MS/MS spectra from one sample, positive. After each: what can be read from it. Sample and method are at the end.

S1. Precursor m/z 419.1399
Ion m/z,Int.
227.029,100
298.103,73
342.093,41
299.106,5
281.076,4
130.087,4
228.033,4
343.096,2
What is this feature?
Likely formula C16H17F6NO4 ([M+NH4]+, ion C16H21F6N2O4+). Confidence 0.96. Elutes at 29.4 min.
Peaks: 130.087 C6H12NO2+; 298.103 C13H14F6N+; 342.093 C14H14F6NO2+ (C2H7NO2 lost)
Chance of each structure for C16H17F6NO4 [M+NH4]+: COC(=O)C(NC(=O)OCc1cc(C(F)(F)F)cc(C(F)(F)F)c1)C(C)C (in silico): 0.16; CCCC(NC(=O)OCc1cc(C(F)(F)F)cc(C(F)(F)F)c1)C(=O)OC (in silico): 0.05; other: 0.79

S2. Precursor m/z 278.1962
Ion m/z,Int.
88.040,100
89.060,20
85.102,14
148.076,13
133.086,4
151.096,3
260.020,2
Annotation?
Likely formula C13H27NO5 ([M+H]+, ion C13H28NO5+). Likely class: Carboxylic acids and derivatives. Confidence 0.94. Elutes at 17.6 min.
Peaks: 85.102 C6H13+; 88.040 C3H6NO2+; 89.060 C4H9O2+; 148.076 C9H10NO+
Chance of each structure for C13H27NO5 [M+H]+: CCCCCCOCCOCCOCCOC(N)=O (in silico): 0.20; other: 0.80

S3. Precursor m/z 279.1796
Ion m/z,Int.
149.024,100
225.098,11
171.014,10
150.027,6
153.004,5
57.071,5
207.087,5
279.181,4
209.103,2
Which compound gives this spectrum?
Not annotated. Elutes at 31.9 min.

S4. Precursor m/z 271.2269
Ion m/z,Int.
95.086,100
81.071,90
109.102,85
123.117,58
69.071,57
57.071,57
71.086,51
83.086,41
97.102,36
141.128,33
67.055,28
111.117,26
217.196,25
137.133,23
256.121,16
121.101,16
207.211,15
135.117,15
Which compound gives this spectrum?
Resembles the [M+H]+ spectrum of 8-hydroxy-8-(3-octyloxiran-2-yl)octanoic acid (CCCCCCCCC1OC1C(O)CCCCCCC(=O)O, m/z 315.2530); the precursor differs by -C2H4O. Likely C16H30O3, observed as [M+H]+. The link is tentative. Elutes at 31.2 min.
Peaks: 57.071 C4H9+; 67.055 C5H7+; 69.071 C5H9+; 71.086 C5H11+; 81.071 C6H9+; 83.086 C6H11+; 95.086 C7H11+; 97.102 C7H13+; 109.102 C8H13+; 111.117 C8H15+; 121.101 C9H13+; 123.117 C9H15+; 135.117 C10H15+; 137.133 C10H17+; 141.128 C9H17O+; 217.196 C16H25+ (3 H2O lost)

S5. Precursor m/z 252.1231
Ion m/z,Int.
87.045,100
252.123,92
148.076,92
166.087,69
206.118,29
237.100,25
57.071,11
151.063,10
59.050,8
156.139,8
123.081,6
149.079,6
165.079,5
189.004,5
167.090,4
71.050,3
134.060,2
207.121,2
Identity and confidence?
Likely formula C13H17NO4 ([M+H]+, ion C13H18NO4+). Likely class: Benzene and substituted derivatives. Confidence 0.98. Elutes at 19.8 min.
Peaks: 57.071 C4H9+; 59.050 C3H7O+; 87.045 C4H7O2+; 123.081 C8H11O+; 148.076 C9H10NO+; 166.087 C9H12NO2+ (C4H6O2 lost); 206.118 C12H16NO2+ (CH2O2 lost); 252.123 C13H18NO4+ (precursor)

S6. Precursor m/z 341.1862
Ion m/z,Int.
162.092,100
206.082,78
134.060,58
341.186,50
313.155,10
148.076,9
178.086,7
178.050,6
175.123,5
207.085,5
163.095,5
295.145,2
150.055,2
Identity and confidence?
Likely formula C20H24N2O3 ([M+H]+, ion C20H25N2O3+). Likely class: Benzene and substituted derivatives. Confidence 0.93. Elutes at 22.8 min.
Peaks: 134.060 C8H8NO+; 148.076 C9H10NO+; 162.092 C10H12NO+; 175.123 C11H15N2+; 178.050 C9H8NO3+; 178.086 C10H12NO2+; 206.082 C11H12NO3+; 313.155 C18H21N2O3+ (C2H4 lost); 341.186 C20H25N2O3+ (precursor)

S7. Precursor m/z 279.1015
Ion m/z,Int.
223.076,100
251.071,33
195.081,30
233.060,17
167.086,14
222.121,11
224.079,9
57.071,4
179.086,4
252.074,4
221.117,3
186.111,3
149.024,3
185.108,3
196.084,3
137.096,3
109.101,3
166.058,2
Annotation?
Likely formula C18H14O3 ([M+H]+, ion C18H15O3+). Confidence 0.94. Elutes at 27.9 min.
Peaks: 167.086 C13H11+; 195.081 C14H11O+ (C4H4O2 lost); 223.076 C15H11O2+ (C3H4O lost); 233.060 C16H9O2+ (C2H6O lost); 251.071 C16H11O3+ (C2H4 lost)
Chance of each structure for C18H14O3 [M+H]+: 2-ethoxy-3-phenylnaphthalene-1,4-dione, CCOC1=C(c2ccccc2)C(=O)c2ccccc2C1=O: 0.22; 2-ethoxy-6-phenylnaphthalene-1,4-dione, CCOC1=CC(=O)c2cc(-c3ccccc3)ccc2C1=O: 0.12; 2-(4-ethoxyphenyl)naphthalene-1,4-dione, CCOc1ccc(C2=CC(=O)c3ccccc3C2=O)cc1: 0.05; 2-ethoxy-5-phenylnaphthalene-1,4-dione, CCOC1=CC(=O)c2c(cccc2-c2ccccc2)C1=O: 0.03; other: 0.58

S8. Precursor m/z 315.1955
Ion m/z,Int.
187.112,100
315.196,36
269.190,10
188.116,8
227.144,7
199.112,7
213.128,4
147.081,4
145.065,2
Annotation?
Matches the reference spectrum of 1,4a-dimethyl-9-oxo-7-propan-2-yl-3,4,10,10a-tetrahydro-2H-phenanthrene-1-carboxylic acid. Formula C20H26O3, ion [M+H]+, structure CC(C)c1ccc2c(c1)C(=O)CC1C(C)(C(=O)O)CCCC21C. Elutes at 27.1 min.
Peaks: 145.065 C10H9O+; 147.081 C10H11O+; 187.112 C13H15O+; 199.112 C14H15O+; 213.128 C15H17O+; 227.144 C16H19O+ (C4H8O2 lost); 269.190 C19H25O+ (CH2O2 lost); 315.196 C20H27O3+ (precursor)

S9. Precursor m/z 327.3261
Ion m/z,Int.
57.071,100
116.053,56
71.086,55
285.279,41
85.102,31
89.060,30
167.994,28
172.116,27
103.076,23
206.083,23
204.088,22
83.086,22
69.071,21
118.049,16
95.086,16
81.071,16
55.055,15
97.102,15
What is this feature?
Likely formula C21H42O2 ([M+H]+, ion C21H43O2+). Likely class: Fatty Acyls. Confidence 0.99. Elutes at 29.0 min.
Peaks: 55.055 C4H7+; 57.071 C4H9+; 69.071 C5H9+; 71.086 C5H11+; 81.071 C6H9+; 83.086 C6H11+; 85.102 C6H13+; 95.086 C7H11+; 97.102 C7H13+; 103.076 C5H11O2+; 285.279 C18H37O2+ (C3H6 lost)

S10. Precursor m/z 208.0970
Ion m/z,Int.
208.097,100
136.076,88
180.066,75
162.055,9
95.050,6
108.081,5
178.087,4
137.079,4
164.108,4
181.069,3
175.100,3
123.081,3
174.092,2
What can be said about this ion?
Level 3: related to the [M+H]+ ion of benzocaine, CCOC(=O)c1ccc(N)cc1, with +C2H2O (+42.0106 Da). Likely C11H13NO3, observed as [M+H]+. The scaffold is a hypothesis. Elutes at 22.3 min.
Peaks: 95.050 C6H7O+; 136.076 C8H10NO+ (C3H4O2 lost); 162.055 C9H8NO2+ (C2H6O lost); 180.066 C9H10NO3+ (C2H4 lost); 208.097 C11H14NO3+ (precursor)

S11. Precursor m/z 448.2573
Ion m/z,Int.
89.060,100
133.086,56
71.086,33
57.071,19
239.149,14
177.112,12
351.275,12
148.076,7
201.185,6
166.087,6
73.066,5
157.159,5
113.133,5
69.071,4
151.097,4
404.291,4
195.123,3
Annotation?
Likely formula C18H38O9S ([M+NH4]+, ion C18H42NO9S+). Likely class: Organic sulfuric acids and derivatives. Confidence 0.93. Elutes at 19.3 min.
Peaks: 57.071 C4H9+; 69.071 C5H9+; 71.086 C5H11+; 73.066 C4H9O+; 89.060 C4H9O2+; 113.133 C8H17+; 133.086 C6H13O3+; 157.159 C10H21O+; 166.087 C9H12NO2+; 177.112 C8H17O4+; 201.185 C12H25O2+; 351.275 C18H39O6+ (H3NO3S lost)
Chance of each structure for C18H38O9S [M+NH4]+: CCCCCCCCOCCOCCOCCOCCOCCOS(=O)(=O)O: 0.53; other: 0.47

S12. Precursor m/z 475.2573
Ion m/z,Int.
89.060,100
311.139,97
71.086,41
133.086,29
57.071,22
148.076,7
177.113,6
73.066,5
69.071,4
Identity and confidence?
Ion formula C20H43O10S+; adduct and structure open. This ion alone may not settle the call. Confidence 0.90. Elutes at 19.8 min.
Peaks: 57.071 C4H9+; 69.071 C5H9+; 71.086 C5H11+; 73.066 C4H9O+; 89.060 C4H9O2+; 133.086 C6H13O3+; 177.113 C8H17O4+

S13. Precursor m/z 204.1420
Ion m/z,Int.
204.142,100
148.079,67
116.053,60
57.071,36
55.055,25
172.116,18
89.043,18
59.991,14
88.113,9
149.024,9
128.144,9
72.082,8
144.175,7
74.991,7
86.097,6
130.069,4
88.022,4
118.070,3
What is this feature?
Likely formula C10H21NOS ([M+H]+, ion C10H22NOS+). Likely class: Organonitrogen compounds. Confidence 0.96. Elutes at 32.5 min.
Peaks: 55.055 C4H7+; 57.071 C4H9+; 59.991 CH2NS+; 72.082 C4H10N+; 74.991 C2H3OS+; 86.097 C5H12N+; 88.022 C3H6NS+; 88.113 C5H14N+; 89.043 C4H9S+; 116.053 C5H10NS+ (C5H12O lost); 118.070 C5H12NS+ (C5H10O lost); 128.144 C8H18N+ (C2H4OS lost); 130.069 C6H12NS+ (C4H10O lost); 144.175 C9H22N+ (COS lost); 148.079 C6H14NOS+ (C4H8 lost); 172.116 C9H18NS+ (CH4O lost); 204.142 C10H22NOS+ (precursor)
Chance of each structure for C10H21NOS [M+H]+: O-methyl N,N-dibutylcarbamothioate, CCCCN(CCCC)C(=S)OC: 0.51; other: 0.49

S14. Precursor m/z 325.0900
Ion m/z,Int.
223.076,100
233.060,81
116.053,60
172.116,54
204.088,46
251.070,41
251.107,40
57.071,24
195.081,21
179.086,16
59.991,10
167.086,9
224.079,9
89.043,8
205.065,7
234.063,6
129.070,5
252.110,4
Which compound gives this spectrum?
Unknown. Elutes at 28.4 min.

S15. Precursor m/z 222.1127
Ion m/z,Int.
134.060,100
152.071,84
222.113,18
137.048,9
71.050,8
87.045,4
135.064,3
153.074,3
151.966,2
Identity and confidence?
Likely formula C12H15NO3 ([M+H]+, ion C12H16NO3+). Likely class: Benzene and substituted derivatives. Confidence 0.99. Elutes at 18.2 min.
Peaks: 71.050 C4H7O+; 87.045 C4H7O2+; 134.060 C8H8NO+ (C4H8O2 lost); 152.071 C8H10NO2+ (C4H6O lost); 222.113 C12H16NO3+ (precursor)
Chance of each structure for C12H15NO3 [M+H]+: CNc1ccc(C(=O)OCC=CCO)cc1 (in silico): 0.09; oxolan-3-yl 4-(methylamino)benzoate, CNc1ccc(C(=O)OC2CCOC2)cc1: 0.05; other: 0.86

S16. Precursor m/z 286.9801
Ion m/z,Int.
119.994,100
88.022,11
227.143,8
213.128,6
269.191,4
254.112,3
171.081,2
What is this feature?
Not annotated. Elutes at 24.6 min.

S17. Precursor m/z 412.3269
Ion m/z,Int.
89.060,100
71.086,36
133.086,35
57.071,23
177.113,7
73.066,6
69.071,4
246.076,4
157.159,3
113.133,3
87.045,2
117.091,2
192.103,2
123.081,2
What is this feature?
Likely formula C20H42O7 ([M+NH4]+, ion C20H46NO7+). Likely class: Organooxygen compounds. Confidence 0.99. Elutes at 19.7 min.
Peaks: 57.071 C4H9+; 69.071 C5H9+; 71.086 C5H11+; 73.066 C4H9O+; 89.060 C4H9O2+; 133.086 C6H13O3+; 177.113 C8H17O4+
Chance of each structure for C20H42O7 [M+NH4]+: CCCCCCCCOCCOCCOCCOCCOCCOCCO: 0.30; CCCCC(CC)COCCOCCOCCOCCOCCOCCO: 0.04; other: 0.66

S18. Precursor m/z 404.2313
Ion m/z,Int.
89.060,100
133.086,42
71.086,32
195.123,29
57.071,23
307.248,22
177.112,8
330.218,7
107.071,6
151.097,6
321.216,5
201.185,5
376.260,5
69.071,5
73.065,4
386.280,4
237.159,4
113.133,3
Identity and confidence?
Likely formula C16H34O8S ([M+NH4]+, ion C16H38NO8S+). Likely class: Organic sulfuric acids and derivatives. Confidence 0.96. Elutes at 19.2 min.
Peaks: 57.071 C4H9+; 69.071 C5H9+; 71.086 C5H11+; 73.065 C4H9O+; 89.060 C4H9O2+; 107.071 C4H11O3+; 133.086 C6H13O3+; 151.097 C6H15O4+; 177.112 C8H17O4+; 201.185 C12H25O2+; 307.248 C16H35O5+ (H3NO3S lost)
Chance of each structure for C16H34O8S [M+NH4]+: CCCCCCCCOCCOCCOCCOCCOS(=O)(=O)O (in silico): 0.20; CCCCC(CC)COCCOCCOCCOCCOS(=O)(=O)O: 0.04; other: 0.76

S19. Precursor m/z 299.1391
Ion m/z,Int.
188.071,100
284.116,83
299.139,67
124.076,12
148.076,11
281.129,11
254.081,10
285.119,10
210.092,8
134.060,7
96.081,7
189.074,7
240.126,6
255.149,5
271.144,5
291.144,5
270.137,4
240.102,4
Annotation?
Likely formula C17H18N2O3 ([M+H]+, ion C17H19N2O3+). Confidence 0.75. Elutes at 16.0 min.
Peaks: 96.081 C6H10N+; 124.076 C7H10NO+; 134.060 C8H8NO+; 148.076 C9H10NO+; 188.071 C11H10NO2+; 210.092 C14H12NO+ (C3H7NO2 lost); 240.102 C15H14NO2+ (C2H5NO lost); 254.081 C15H12NO3+ (C2H7N lost); 255.149 C16H19N2O+ (CO2 lost); 271.144 C16H19N2O2+ (CO lost); 281.129 C17H17N2O2+ (H2O lost); 299.139 C17H19N2O3+ (precursor)

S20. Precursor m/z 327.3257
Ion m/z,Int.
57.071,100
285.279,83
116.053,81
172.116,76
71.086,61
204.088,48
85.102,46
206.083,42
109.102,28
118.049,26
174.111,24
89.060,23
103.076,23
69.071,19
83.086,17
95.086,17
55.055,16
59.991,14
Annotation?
Likely formula C21H42O2 ([M+H]+, ion C21H43O2+). Likely class: Fatty Acyls. Confidence 1.00. Elutes at 30.0 min.
Peaks: 55.055 C4H7+; 57.071 C4H9+; 69.071 C5H9+; 71.086 C5H11+; 83.086 C6H11+; 85.102 C6H13+; 95.086 C7H11+; 103.076 C5H11O2+; 109.102 C8H13+; 285.279 C18H37O2+ (C3H6 lost)

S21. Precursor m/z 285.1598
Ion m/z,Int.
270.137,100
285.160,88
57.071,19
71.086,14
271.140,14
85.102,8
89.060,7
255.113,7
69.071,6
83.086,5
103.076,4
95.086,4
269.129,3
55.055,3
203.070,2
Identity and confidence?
Ion formula C17H21N2O2+; adduct and structure open. Confidence 0.99. Elutes at 26.6 min.
Peaks: 57.071 C4H9+; 69.071 C5H9+; 71.086 C5H11+; 83.086 C6H11+; 85.102 C6H13+; 103.076 C5H11O2+; 255.113 C15H15N2O2+ (C2H6 lost); 285.160 C17H21N2O2+ (precursor)

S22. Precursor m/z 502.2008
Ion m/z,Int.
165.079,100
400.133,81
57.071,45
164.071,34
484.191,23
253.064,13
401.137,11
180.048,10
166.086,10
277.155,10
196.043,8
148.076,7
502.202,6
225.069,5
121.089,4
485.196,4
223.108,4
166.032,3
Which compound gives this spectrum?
Likely formula C25H31N3O6S ([M+H]+, ion C25H32N3O6S+). Likely class: Benzene and substituted derivatives. Confidence 0.93. Elutes at 23.3 min.
Peaks: 57.071 C4H9+; 148.076 C9H10NO+; 164.071 C9H10NO2+; 166.086 C9H12NO2+; 180.048 C9H10NOS+; 196.043 C9H10NO2S+; 277.155 C15H21N2O3+; 400.133 C20H22N3O4S+; 484.191 C25H30N3O5S+ (H2O lost); 502.202 C25H32N3O6S+ (precursor)

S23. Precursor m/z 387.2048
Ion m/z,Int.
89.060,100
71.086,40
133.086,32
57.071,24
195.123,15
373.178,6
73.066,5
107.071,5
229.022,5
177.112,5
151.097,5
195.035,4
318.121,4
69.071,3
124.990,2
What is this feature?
Likely formula C16H34O8S ([M+H]+, ion C16H35O8S+). Likely class: Organic sulfuric acids and derivatives. Confidence 0.99. Elutes at 18.9 min.
Peaks: 57.071 C4H9+; 71.086 C5H11+; 73.066 C4H9O+; 89.060 C4H9O2+; 107.071 C4H11O3+; 133.086 C6H13O3+; 151.097 C6H15O4+; 177.112 C8H17O4+; 195.035 C6H11O5S+
Chance of each structure for C16H34O8S [M+H]+: CCCCCCCCOCCOCCOCCOCCOS(=O)(=O)O (in silico): 0.19; CCCCC(CC)COCCOCCOCCOCCOS(=O)(=O)O: 0.03; other: 0.78

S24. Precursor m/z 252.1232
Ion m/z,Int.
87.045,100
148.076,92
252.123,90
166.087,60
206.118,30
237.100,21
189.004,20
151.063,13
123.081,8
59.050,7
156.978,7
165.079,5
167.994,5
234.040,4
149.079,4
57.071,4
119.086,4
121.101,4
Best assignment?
Likely formula C13H17NO4 ([M+H]+, ion C13H18NO4+). Likely class: Benzene and substituted derivatives. Confidence 0.98. Elutes at 20.4 min.
Peaks: 59.050 C3H7O+; 87.045 C4H7O2+; 123.081 C8H11O+; 148.076 C9H10NO+; 166.087 C9H12NO2+ (C4H6O2 lost); 206.118 C12H16NO2+ (CH2O2 lost); 252.123 C13H18NO4+ (precursor)

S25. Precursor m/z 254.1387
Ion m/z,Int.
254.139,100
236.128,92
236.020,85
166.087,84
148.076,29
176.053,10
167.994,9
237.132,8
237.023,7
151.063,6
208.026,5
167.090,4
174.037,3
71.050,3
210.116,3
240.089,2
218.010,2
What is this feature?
Likely formula C13H19NO4 ([M+H]+, ion C13H20NO4+). Likely class: Benzene and substituted derivatives. Confidence 0.95. Elutes at 17.3 min.
Peaks: 148.076 C9H10NO+; 166.087 C9H12NO2+ (C4H8O2 lost); 236.128 C13H18NO3+ (H2O lost); 254.139 C13H20NO4+ (precursor)

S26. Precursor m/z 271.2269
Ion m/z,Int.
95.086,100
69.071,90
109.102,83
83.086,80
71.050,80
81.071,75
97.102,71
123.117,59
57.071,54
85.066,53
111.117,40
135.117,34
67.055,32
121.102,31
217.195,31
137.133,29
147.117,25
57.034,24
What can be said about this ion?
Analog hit: FA 16:1 | [M+H]+ | delta +15.9949 | +O. That gives C16H30O3 ([M+H]+). Likely change: an extra oxygen (hydroxylated or oxidized form). The link is tentative. Elutes at 29.1 min.
Peaks: 57.034 C3H5O+; 57.071 C4H9+; 67.055 C5H7+; 69.071 C5H9+; 71.050 C4H7O+; 81.071 C6H9+; 83.086 C6H11+; 85.066 C5H9O+; 95.086 C7H11+; 97.102 C7H13+; 109.102 C8H13+; 111.117 C8H15+; 121.102 C9H13+; 123.117 C9H15+; 135.117 C10H15+; 137.133 C10H17+

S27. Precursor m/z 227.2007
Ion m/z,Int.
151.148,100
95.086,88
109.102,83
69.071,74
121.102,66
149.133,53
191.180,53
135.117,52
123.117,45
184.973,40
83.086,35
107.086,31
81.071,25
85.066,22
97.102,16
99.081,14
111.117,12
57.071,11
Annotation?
Likely formula C14H26O2 ([M+H]+, ion C14H27O2+). Confidence 0.95. Elutes at 23.6 min.
Peaks: 57.071 C4H9+; 69.071 C5H9+; 81.071 C6H9+; 83.086 C6H11+; 85.066 C5H9O+; 95.086 C7H11+; 97.102 C7H13+; 99.081 C6H11O+; 107.086 C8H11+; 109.102 C8H13+; 111.117 C8H15+; 121.102 C9H13+; 123.117 C9H15+; 149.133 C11H17+ (C3H10O2 lost); 151.148 C11H19+ (C3H8O2 lost); 191.180 C14H23+ (2 H2O lost)

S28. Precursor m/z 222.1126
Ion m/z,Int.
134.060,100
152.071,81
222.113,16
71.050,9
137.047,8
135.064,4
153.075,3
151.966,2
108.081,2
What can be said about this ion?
Likely formula C12H15NO3 ([M+H]+, ion C12H16NO3+). Likely class: Benzene and substituted derivatives. Confidence 0.99. Elutes at 17.6 min.
Peaks: 71.050 C4H7O+; 134.060 C8H8NO+ (C4H8O2 lost); 152.071 C8H10NO2+ (C4H6O lost); 222.113 C12H16NO3+ (precursor)
Chance of each structure for C12H15NO3 [M+H]+: CNc1ccc(C(=O)OCC=CCO)cc1 (in silico): 0.09; oxolan-3-yl 4-(methylamino)benzoate, CNc1ccc(C(=O)OC2CCOC2)cc1: 0.05; other: 0.86

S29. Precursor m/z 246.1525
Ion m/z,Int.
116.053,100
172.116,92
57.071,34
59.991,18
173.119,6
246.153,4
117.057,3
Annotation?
Likely formula C12H23NO2S ([M+H]+, ion C12H24NO2S+). Confidence 0.98. Elutes at 28.9 min.
Peaks: 57.071 C4H9+; 59.991 CH2NS+; 116.053 C5H10NS+; 172.116 C9H18NS+ (C3H6O2 lost); 246.153 C12H24NO2S+ (precursor)
Chance of each structure for C12H23NO2S [M+H]+: CCCCN(CCCC)C(=S)C(=O)OCC (in silico): 0.12; other: 0.88

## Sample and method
Source given for the study: environmental samples
Study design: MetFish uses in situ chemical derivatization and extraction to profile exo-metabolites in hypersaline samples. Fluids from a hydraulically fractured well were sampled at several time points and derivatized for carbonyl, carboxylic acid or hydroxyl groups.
This injection: method: hydroxyl derivatization
Project: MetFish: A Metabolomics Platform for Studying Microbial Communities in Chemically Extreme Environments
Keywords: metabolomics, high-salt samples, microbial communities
